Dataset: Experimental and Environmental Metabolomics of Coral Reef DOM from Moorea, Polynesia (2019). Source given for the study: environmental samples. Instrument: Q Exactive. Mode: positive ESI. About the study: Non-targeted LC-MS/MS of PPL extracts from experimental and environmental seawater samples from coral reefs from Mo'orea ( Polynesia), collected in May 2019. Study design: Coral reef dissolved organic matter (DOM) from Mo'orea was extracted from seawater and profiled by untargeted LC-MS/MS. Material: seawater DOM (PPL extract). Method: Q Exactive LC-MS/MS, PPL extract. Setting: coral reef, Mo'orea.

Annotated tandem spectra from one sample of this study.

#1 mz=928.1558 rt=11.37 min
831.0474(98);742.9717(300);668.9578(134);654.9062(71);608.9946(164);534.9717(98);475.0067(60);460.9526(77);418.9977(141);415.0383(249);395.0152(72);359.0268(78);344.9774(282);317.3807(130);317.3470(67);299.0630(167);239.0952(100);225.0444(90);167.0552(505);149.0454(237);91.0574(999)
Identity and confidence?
No confident match or formula.

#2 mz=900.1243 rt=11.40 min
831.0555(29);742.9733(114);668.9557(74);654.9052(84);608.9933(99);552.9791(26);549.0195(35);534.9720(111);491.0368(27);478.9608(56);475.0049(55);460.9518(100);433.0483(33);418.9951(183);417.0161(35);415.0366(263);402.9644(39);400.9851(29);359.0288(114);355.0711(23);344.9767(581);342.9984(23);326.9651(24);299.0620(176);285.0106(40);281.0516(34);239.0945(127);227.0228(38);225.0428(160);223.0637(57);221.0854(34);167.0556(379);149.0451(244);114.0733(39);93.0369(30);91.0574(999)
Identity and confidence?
Not annotated.

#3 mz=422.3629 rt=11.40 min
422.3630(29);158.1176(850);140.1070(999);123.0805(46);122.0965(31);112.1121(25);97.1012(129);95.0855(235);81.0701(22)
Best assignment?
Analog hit: FA 18:1 amide of gamma-aminobutyric acid | [M+H]+ | delta +54.0470 | +C4H6. That gives C26H47NO3 ([M+H]+). The scaffold is a hypothesis.
Peak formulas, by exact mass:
  m/z 81.0701 C6H9+
  m/z 95.0855 C7H11+
  m/z 97.1012 C7H13+
  m/z 123.0805 C8H11O+
  m/z 140.1070 C8H14NO+
  m/z 158.1176 C8H16NO2+
  m/z 422.3630 precursor

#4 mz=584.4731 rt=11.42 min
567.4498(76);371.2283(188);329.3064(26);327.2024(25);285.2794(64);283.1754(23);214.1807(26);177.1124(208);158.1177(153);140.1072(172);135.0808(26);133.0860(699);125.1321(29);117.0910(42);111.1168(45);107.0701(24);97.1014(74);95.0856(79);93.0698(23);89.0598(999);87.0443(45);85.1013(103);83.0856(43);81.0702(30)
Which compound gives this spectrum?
The ion is C30H66NO9+. Class: Organooxygen compounds. Estimated probability 0.97.
Peak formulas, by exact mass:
  m/z 83.0856 C6H11+
  m/z 85.1013 C6H13+
  m/z 87.0443 C4H7O2+
  m/z 89.0598 C4H9O2+
  m/z 95.0856 C7H11+
  m/z 97.1014 C7H13+
  m/z 111.1168 C8H15+
  m/z 117.0910 C6H13O2+
  m/z 133.0860 C6H13O3+
  m/z 158.1177 C8H16NO2+
  m/z 177.1124 C8H17O4+
  m/z 285.2794 C18H37O2+
  m/z 371.2283 C16H35O9+

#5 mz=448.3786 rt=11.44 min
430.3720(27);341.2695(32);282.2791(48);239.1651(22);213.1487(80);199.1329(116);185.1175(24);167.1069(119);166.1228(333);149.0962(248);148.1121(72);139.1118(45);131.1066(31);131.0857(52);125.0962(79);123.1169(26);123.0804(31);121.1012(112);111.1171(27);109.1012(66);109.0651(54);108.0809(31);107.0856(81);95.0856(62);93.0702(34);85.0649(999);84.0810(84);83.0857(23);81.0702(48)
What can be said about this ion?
The ion is C28H50NO3+. Estimated probability 0.99.
Peak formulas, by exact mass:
  m/z 81.0702 C6H9+
  m/z 84.0810 C5H10N+
  m/z 85.0649 C5H9O+
  m/z 95.0856 C7H11+
  m/z 107.0856 C8H11+
  m/z 109.0651 C7H9O+
  m/z 109.1012 C8H13+
  m/z 121.1012 C9H13+
  m/z 125.0962 C8H13O+
  m/z 131.0857 C10H11+
  m/z 139.1118 C9H15O+
  m/z 148.1121 C10H14N+
  m/z 149.0962 C10H13O+
  m/z 166.1228 C10H16NO+
  m/z 167.1069 C10H15O2+
  m/z 199.1329 C11H19O3+
  m/z 213.1487 C12H21O3+
  m/z 282.2791 C18H36NO+ (C10H14O2 lost)
